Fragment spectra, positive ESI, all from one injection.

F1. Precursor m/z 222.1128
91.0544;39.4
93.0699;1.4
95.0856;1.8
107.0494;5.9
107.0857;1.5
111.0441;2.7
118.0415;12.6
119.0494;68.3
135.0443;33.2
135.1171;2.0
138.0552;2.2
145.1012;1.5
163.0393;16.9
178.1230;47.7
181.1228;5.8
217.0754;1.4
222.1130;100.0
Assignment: Ion formula C12H16NO3+; adduct and structure open. (p = 1.00). tR 10.4 min.
Fragment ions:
  91.0544 = C7H7+
  107.0494 = C7H7O+
  118.0415 = C8H6O+•
  119.0494 = C8H7O+
  135.0443 = C8H7O2+
  163.0393 = C9H7O3+
  178.1230 = C11H16NO+
  222.1130 = precursor

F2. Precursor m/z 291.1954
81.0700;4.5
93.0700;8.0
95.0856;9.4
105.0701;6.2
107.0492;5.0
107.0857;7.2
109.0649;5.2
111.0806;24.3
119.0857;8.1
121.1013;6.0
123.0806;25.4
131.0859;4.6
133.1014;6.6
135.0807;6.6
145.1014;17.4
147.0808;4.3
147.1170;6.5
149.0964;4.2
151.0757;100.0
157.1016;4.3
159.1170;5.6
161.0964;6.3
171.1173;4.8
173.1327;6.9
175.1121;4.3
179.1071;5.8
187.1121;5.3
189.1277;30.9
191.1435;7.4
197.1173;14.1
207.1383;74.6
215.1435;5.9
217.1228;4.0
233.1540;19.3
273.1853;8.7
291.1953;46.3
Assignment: Ion formula C18H27O3+; adduct and structure open. (p = 0.99). tR 10.4 min.
Fragment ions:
  81.0700 = C6H9+
  93.0700 = C7H9+
  95.0856 = C7H11+
  105.0701 = C8H9+
  107.0492 = C7H7O+
  107.0857 = C8H11+
  109.0649 = C7H9O+
  111.0806 = C7H11O+
  119.0857 = C9H11+
  121.1013 = C9H13+
  123.0806 = C8H11O+
  131.0859 = C10H11+
  133.1014 = C10H13+
  135.0807 = C9H11O+
  145.1014 = C11H13+
  147.0808 = C10H11O+
  147.1170 = C11H15+
  149.0964 = C10H13O+
  151.0757 = C9H11O2+
  157.1016 = C12H13+
  159.1170 = C12H15+
  161.0964 = C11H13O+
  171.1173 = C13H15+
  173.1327 = C13H17+
  175.1121 = C12H15O+
  179.1071 = C11H15O2+
  187.1121 = C13H15O+
  189.1277 = C13H17O+
  191.1435 = C13H19O+
  197.1173 = C11H17O3+
  207.1383 = C13H19O2+
  215.1435 = C15H19O+
  217.1228 = C14H17O2+
  233.1540 = C15H21O2+
  273.1853 = C18H25O2+
  291.1953 = precursor

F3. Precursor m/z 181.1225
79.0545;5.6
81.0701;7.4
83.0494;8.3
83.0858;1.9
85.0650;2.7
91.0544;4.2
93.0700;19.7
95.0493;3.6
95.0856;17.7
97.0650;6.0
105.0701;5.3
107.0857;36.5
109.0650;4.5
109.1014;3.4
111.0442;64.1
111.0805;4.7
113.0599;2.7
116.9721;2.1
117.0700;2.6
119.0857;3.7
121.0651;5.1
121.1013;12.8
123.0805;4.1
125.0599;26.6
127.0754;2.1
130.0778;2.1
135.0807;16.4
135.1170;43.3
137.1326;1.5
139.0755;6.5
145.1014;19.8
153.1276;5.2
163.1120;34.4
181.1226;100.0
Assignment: Ion formula C11H17O2+; adduct and structure open. (p = 1.00). tR 10.4 min.
Fragment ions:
  79.0545 = C6H7+
  81.0701 = C6H9+
  83.0494 = C5H7O+
  85.0650 = C5H9O+
  91.0544 = C7H7+
  93.0700 = C7H9+
  95.0493 = C6H7O+
  95.0856 = C7H11+
  97.0650 = C6H9O+
  105.0701 = C8H9+
  107.0857 = C8H11+
  109.0650 = C7H9O+
  109.1014 = C8H13+
  111.0442 = C6H7O2+
  111.0805 = C7H11O+
  113.0599 = C6H9O2+
  119.0857 = C9H11+
  121.0651 = C8H9O+
  121.1013 = C9H13+
  123.0805 = C8H11O+
  125.0599 = C7H9O2+
  135.0807 = C9H11O+
  135.1170 = C10H15+
  139.0755 = C8H11O2+
  145.1014 = C11H13+
  153.1276 = C10H17O+
  163.1120 = C11H15O+
  181.1226 = precursor

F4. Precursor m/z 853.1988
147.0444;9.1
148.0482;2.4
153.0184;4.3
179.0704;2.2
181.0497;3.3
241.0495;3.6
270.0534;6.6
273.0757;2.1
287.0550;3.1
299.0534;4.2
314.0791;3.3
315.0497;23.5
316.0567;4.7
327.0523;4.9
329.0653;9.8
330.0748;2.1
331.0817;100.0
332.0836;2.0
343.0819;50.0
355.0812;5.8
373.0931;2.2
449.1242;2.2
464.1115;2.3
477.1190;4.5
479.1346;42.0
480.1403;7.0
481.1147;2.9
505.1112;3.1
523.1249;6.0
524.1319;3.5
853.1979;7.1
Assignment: Unassigned. tR 10.4 min.

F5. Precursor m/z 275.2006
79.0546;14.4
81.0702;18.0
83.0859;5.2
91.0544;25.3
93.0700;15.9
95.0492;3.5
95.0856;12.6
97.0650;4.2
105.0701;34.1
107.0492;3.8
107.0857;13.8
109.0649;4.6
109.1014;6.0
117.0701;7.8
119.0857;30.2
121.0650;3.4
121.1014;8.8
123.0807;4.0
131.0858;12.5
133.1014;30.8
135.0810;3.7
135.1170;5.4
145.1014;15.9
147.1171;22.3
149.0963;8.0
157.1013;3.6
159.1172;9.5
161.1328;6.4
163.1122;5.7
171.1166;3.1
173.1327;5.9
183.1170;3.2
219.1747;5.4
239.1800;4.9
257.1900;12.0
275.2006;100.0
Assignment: Ion formula C18H27O2+; adduct and structure open. (p = 1.00). tR 10.5 min.
Fragment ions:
  79.0546 = C6H7+
  81.0702 = C6H9+
  83.0859 = C6H11+
  91.0544 = C7H7+
  93.0700 = C7H9+
  95.0492 = C6H7O+
  95.0856 = C7H11+
  97.0650 = C6H9O+
  105.0701 = C8H9+
  107.0492 = C7H7O+
  107.0857 = C8H11+
  109.0649 = C7H9O+
  109.1014 = C8H13+
  117.0701 = C9H9+
  119.0857 = C9H11+
  121.0650 = C8H9O+
  121.1014 = C9H13+
  123.0807 = C8H11O+
  131.0858 = C10H11+
  133.1014 = C10H13+
  135.0810 = C9H11O+
  135.1170 = C10H15+
  145.1014 = C11H13+
  147.1171 = C11H15+
  149.0963 = C10H13O+
  157.1013 = C12H13+
  159.1172 = C12H15+
  161.1328 = C12H17+
  163.1122 = C11H15O+
  171.1166 = C13H15+
  173.1327 = C13H17+
  219.1747 = C15H23O+
  239.1800 = C18H23+
  257.1900 = C18H25O+
  275.2006 = precursor

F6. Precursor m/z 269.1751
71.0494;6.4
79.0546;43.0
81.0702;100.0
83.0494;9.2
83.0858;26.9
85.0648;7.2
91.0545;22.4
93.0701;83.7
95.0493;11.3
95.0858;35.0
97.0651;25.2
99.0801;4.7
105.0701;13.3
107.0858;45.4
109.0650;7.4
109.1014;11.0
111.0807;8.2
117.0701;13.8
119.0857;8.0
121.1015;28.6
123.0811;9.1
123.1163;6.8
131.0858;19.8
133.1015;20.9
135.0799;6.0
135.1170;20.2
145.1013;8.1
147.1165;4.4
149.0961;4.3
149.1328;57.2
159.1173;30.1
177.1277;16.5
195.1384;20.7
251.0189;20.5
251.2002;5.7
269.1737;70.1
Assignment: Ion formula C15H25O4+; adduct and structure open. (p = 1.00). tR 10.5 min.
Fragment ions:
  71.0494 = C4H7O+
  79.0546 = C6H7+
  81.0702 = C6H9+
  83.0494 = C5H7O+
  83.0858 = C6H11+
  85.0648 = C5H9O+
  91.0545 = C7H7+
  93.0701 = C7H9+
  95.0493 = C6H7O+
  95.0858 = C7H11+
  97.0651 = C6H9O+
  99.0801 = C6H11O+
  105.0701 = C8H9+
  107.0858 = C8H11+
  109.0650 = C7H9O+
  109.1014 = C8H13+
  111.0807 = C7H11O+
  117.0701 = C9H9+
  119.0857 = C9H11+
  121.1015 = C9H13+
  123.0811 = C8H11O+
  123.1163 = C9H15+
  131.0858 = C10H11+
  133.1015 = C10H13+
  135.0799 = C9H11O+
  135.1170 = C10H15+
  145.1013 = C11H13+
  147.1165 = C11H15+
  149.0961 = C10H13O+
  149.1328 = C11H17+
  159.1173 = C12H15+
  177.1277 = C12H17O+
  195.1384 = C12H19O2+
  269.1737 = precursor

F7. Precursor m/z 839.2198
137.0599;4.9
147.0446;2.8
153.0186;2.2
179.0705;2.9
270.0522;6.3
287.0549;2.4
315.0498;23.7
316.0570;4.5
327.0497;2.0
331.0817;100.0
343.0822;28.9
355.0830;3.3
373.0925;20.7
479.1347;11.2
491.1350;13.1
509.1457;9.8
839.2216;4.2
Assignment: No confident match or formula. tR 10.6 min.

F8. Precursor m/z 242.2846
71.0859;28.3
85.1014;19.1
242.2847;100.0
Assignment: Ion formula C16H36N+; adduct and structure open. (p = 1.00). tR 10.6 min.
Fragment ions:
  71.0859 = C5H11+
  85.1014 = C6H13+
  242.2847 = precursor

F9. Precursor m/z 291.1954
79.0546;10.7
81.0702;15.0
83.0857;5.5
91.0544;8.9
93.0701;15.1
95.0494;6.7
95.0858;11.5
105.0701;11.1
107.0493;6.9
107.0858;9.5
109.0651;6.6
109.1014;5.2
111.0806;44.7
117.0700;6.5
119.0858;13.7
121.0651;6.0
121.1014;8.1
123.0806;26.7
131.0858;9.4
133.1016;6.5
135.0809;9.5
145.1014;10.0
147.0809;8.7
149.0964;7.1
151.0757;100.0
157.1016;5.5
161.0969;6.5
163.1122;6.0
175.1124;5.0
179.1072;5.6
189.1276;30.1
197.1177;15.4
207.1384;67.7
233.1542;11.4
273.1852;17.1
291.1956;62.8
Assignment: Ion formula C18H27O3+; adduct and structure open. (p = 0.99). tR 10.6 min.
Fragment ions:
  79.0546 = C6H7+
  81.0702 = C6H9+
  83.0857 = C6H11+
  91.0544 = C7H7+
  93.0701 = C7H9+
  95.0494 = C6H7O+
  95.0858 = C7H11+
  105.0701 = C8H9+
  107.0493 = C7H7O+
  107.0858 = C8H11+
  109.0651 = C7H9O+
  109.1014 = C8H13+
  111.0806 = C7H11O+
  117.0700 = C9H9+
  119.0858 = C9H11+
  121.0651 = C8H9O+
  121.1014 = C9H13+
  123.0806 = C8H11O+
  131.0858 = C10H11+
  133.1016 = C10H13+
  135.0809 = C9H11O+
  145.1014 = C11H13+
  147.0809 = C10H11O+
  149.0964 = C10H13O+
  151.0757 = C9H11O2+
  157.1016 = C12H13+
  161.0969 = C11H13O+
  163.1122 = C11H15O+
  175.1124 = C12H15O+
  179.1072 = C11H15O2+
  189.1276 = C13H17O+
  197.1177 = C11H17O3+
  207.1384 = C13H19O2+
  233.1542 = C15H21O2+
  273.1852 = C18H25O2+
  291.1956 = precursor

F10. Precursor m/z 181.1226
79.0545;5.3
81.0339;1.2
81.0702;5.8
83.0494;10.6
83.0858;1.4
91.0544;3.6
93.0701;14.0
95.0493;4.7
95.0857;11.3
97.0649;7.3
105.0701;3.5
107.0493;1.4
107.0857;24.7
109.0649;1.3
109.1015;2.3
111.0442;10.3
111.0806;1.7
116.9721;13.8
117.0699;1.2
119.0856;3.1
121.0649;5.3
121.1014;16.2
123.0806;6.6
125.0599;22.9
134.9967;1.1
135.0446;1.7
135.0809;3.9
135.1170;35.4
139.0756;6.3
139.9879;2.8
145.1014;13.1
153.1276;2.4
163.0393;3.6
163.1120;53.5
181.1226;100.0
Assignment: [M+H]+ of C11H16O2. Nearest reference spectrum Dihydroactinidiolide, CC1(C)CCCC2(C)OC(=O)C=C12; the fit is partial, so an isomer is as likely. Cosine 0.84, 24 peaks. tR 10.6 min.
Fragment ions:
  79.0545 = C6H7+
  81.0702 = C6H9+
  83.0858 = C6H11+
  91.0544 = C7H7+
  93.0701 = C7H9+
  95.0857 = C7H11+
  97.0649 = C6H9O+
  105.0701 = C8H9+
  107.0493 = C7H7O+
  107.0857 = C8H11+
  109.1015 = C8H13+
  111.0442 = C6H7O2+
  119.0856 = C9H11+
  121.0649 = C8H9O+
  121.1014 = C9H13+
  123.0806 = C8H11O+
  125.0599 = C7H9O2+
  135.1170 = C10H15+
  139.0756 = C8H11O2+
  145.1014 = C11H13+
  153.1276 = C10H17O+
  163.1120 = C11H15O+
  181.1226 = precursor

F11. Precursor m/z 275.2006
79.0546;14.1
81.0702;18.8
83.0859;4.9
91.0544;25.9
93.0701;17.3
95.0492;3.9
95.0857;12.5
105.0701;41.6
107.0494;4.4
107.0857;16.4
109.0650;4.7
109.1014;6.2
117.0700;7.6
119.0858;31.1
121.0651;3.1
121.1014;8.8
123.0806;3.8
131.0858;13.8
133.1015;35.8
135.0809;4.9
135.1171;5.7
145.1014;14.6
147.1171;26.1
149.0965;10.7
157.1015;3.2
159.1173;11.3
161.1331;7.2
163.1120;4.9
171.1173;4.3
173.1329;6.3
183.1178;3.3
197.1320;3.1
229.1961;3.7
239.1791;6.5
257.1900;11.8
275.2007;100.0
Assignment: Ion formula C18H27O2+; adduct and structure open. (p = 1.00). tR 10.6 min.
Fragment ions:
  79.0546 = C6H7+
  81.0702 = C6H9+
  83.0859 = C6H11+
  91.0544 = C7H7+
  93.0701 = C7H9+
  95.0492 = C6H7O+
  95.0857 = C7H11+
  105.0701 = C8H9+
  107.0494 = C7H7O+
  107.0857 = C8H11+
  109.0650 = C7H9O+
  109.1014 = C8H13+
  117.0700 = C9H9+
  119.0858 = C9H11+
  121.0651 = C8H9O+
  121.1014 = C9H13+
  123.0806 = C8H11O+
  131.0858 = C10H11+
  133.1015 = C10H13+
  135.0809 = C9H11O+
  135.1171 = C10H15+
  145.1014 = C11H13+
  147.1171 = C11H15+
  149.0965 = C10H13O+
  157.1015 = C12H13+
  159.1173 = C12H15+
  161.1331 = C12H17+
  163.1120 = C11H15O+
  171.1173 = C13H15+
  173.1329 = C13H17+
  197.1320 = C15H17+
  229.1961 = C17H25+
  239.1791 = C18H23+
  257.1900 = C18H25O+
  275.2007 = precursor

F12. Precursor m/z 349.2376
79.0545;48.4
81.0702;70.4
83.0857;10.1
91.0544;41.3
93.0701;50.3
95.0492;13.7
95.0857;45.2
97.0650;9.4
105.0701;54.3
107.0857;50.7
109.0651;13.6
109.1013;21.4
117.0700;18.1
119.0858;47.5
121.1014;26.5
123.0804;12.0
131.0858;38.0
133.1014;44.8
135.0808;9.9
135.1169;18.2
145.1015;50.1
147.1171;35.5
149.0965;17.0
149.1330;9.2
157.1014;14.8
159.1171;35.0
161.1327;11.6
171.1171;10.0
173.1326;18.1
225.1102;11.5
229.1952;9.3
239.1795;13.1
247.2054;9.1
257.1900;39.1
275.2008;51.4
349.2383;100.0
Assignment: Ion formula C21H33O4+; adduct and structure open. (p = 1.00). tR 10.6 min.
Fragment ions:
  79.0545 = C6H7+
  81.0702 = C6H9+
  83.0857 = C6H11+
  91.0544 = C7H7+
  93.0701 = C7H9+
  95.0492 = C6H7O+
  95.0857 = C7H11+
  97.0650 = C6H9O+
  105.0701 = C8H9+
  107.0857 = C8H11+
  109.0651 = C7H9O+
  109.1013 = C8H13+
  117.0700 = C9H9+
  119.0858 = C9H11+
  121.1014 = C9H13+
  123.0804 = C8H11O+
  131.0858 = C10H11+
  133.1014 = C10H13+
  135.0808 = C9H11O+
  135.1169 = C10H15+
  145.1015 = C11H13+
  147.1171 = C11H15+
  149.0965 = C10H13O+
  149.1330 = C11H17+
  157.1014 = C12H13+
  159.1171 = C12H15+
  161.1327 = C12H17+
  171.1171 = C13H15+
  173.1326 = C13H17+
  229.1952 = C17H25+
  239.1795 = C18H23+
  247.2054 = C17H27O+
  257.1900 = C18H25O+
  275.2008 = C18H27O2+
  349.2383 = precursor

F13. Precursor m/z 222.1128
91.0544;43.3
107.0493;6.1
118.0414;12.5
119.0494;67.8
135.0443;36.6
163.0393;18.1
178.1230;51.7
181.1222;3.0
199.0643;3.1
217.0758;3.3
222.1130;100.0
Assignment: Ion formula C12H16NO3+; adduct and structure open. (p = 1.00). tR 10.6 min.
Fragment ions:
  91.0544 = C7H7+
  107.0493 = C7H7O+
  118.0414 = C8H6O+•
  119.0494 = C8H7O+
  135.0443 = C8H7O2+
  163.0393 = C9H7O3+
  178.1230 = C11H16NO+
  222.1130 = precursor

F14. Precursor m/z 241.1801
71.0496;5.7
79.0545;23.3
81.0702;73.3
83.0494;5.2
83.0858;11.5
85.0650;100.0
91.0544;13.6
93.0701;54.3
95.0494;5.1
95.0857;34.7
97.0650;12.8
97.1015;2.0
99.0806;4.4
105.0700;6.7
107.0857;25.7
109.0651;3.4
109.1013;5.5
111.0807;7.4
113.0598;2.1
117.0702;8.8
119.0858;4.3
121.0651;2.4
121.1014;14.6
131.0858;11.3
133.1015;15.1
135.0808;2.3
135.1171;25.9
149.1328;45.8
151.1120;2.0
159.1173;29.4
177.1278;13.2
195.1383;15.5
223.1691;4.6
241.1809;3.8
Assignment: Ion formula C14H25O3+; adduct and structure open. (p = 0.98). tR 10.7 min.
Fragment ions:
  71.0496 = C4H7O+
  79.0545 = C6H7+
  81.0702 = C6H9+
  83.0494 = C5H7O+
  83.0858 = C6H11+
  85.0650 = C5H9O+
  91.0544 = C7H7+
  93.0701 = C7H9+
  95.0494 = C6H7O+
  95.0857 = C7H11+
  97.0650 = C6H9O+
  99.0806 = C6H11O+
  105.0700 = C8H9+
  107.0857 = C8H11+
  109.1013 = C8H13+
  111.0807 = C7H11O+
  117.0702 = C9H9+
  119.0858 = C9H11+
  121.1014 = C9H13+
  131.0858 = C10H11+
  135.1171 = C10H15+
  149.1328 = C11H17+
  159.1173 = C12H15+
  177.1278 = C12H17O+
  195.1383 = C12H19O2+
  223.1691 = C14H23O2+
  241.1809 = precursor

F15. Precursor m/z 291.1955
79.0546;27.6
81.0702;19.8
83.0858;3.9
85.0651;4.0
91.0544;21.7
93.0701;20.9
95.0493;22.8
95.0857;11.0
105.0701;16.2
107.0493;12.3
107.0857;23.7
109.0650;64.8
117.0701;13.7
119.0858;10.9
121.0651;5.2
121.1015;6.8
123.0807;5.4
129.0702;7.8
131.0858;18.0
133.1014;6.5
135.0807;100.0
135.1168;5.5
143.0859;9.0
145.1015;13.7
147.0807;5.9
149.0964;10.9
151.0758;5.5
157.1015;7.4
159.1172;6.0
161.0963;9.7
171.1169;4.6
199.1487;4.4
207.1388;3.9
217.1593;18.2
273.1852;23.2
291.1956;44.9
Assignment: Ion formula C18H27O3+; adduct and structure open. (p = 1.00). tR 10.7 min.
Fragment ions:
  79.0546 = C6H7+
  81.0702 = C6H9+
  91.0544 = C7H7+
  93.0701 = C7H9+
  95.0493 = C6H7O+
  95.0857 = C7H11+
  105.0701 = C8H9+
  107.0493 = C7H7O+
  107.0857 = C8H11+
  109.0650 = C7H9O+
  117.0701 = C9H9+
  119.0858 = C9H11+
  121.0651 = C8H9O+
  121.1015 = C9H13+
  123.0807 = C8H11O+
  129.0702 = C10H9+
  131.0858 = C10H11+
  133.1014 = C10H13+
  135.0807 = C9H11O+
  135.1168 = C10H15+
  143.0859 = C11H11+
  145.1015 = C11H13+
  147.0807 = C10H11O+
  149.0964 = C10H13O+
  151.0758 = C9H11O2+
  157.1015 = C12H13+
  159.1172 = C12H15+
  161.0963 = C11H13O+
  171.1169 = C13H15+
  199.1487 = C15H19+
  217.1593 = C15H21O+
  273.1852 = C18H25O2+
  291.1956 = precursor

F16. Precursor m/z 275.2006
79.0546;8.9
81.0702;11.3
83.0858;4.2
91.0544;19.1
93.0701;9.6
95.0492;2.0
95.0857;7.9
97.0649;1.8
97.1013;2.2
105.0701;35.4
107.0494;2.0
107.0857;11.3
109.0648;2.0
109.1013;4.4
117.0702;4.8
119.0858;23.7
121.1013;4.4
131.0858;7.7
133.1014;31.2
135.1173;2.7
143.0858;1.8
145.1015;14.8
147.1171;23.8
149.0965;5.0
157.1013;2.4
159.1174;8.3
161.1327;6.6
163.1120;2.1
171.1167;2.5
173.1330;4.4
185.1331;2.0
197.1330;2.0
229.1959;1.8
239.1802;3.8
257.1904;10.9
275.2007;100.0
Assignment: Ion formula C18H27O2+; adduct and structure open. Possibly formed in the source. (p = 1.00). tR 10.7 min.
Fragment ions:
  79.0546 = C6H7+
  81.0702 = C6H9+
  83.0858 = C6H11+
  91.0544 = C7H7+
  93.0701 = C7H9+
  95.0492 = C6H7O+
  95.0857 = C7H11+
  97.0649 = C6H9O+
  97.1013 = C7H13+
  105.0701 = C8H9+
  107.0494 = C7H7O+
  107.0857 = C8H11+
  109.0648 = C7H9O+
  109.1013 = C8H13+
  117.0702 = C9H9+
  119.0858 = C9H11+
  121.1013 = C9H13+
  131.0858 = C10H11+
  133.1014 = C10H13+
  135.1173 = C10H15+
  143.0858 = C11H11+
  145.1015 = C11H13+
  147.1171 = C11H15+
  149.0965 = C10H13O+
  157.1013 = C12H13+
  159.1174 = C12H15+
  161.1327 = C12H17+
  163.1120 = C11H15O+
  171.1167 = C13H15+
  173.1330 = C13H17+
  185.1331 = C14H17+
  197.1330 = C15H17+
  229.1959 = C17H25+
  239.1802 = C18H23+
  257.1904 = C18H25O+
  275.2007 = precursor

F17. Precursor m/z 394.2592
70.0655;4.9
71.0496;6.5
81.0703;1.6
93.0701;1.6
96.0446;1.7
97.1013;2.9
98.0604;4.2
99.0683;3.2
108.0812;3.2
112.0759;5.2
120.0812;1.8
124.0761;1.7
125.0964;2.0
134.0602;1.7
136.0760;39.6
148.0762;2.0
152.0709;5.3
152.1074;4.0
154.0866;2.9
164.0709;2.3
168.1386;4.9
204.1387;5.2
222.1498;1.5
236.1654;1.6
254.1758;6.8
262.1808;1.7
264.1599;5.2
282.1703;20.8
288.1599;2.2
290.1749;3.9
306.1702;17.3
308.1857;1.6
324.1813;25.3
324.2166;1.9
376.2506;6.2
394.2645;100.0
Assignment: No confident match or formula. tR 10.7 min.

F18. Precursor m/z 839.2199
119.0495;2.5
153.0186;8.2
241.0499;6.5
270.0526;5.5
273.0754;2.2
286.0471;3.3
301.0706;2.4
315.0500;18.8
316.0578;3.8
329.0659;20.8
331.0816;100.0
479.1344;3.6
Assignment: No annotation. tR 10.7 min.

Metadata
Species named by the depositors: Solanum lycopersicum
Instrument: Q Exactive
Extract: methanol-water (1:1)
Material: soil
Method: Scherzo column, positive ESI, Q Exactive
Study: Tomato Endophyte Positive Mode
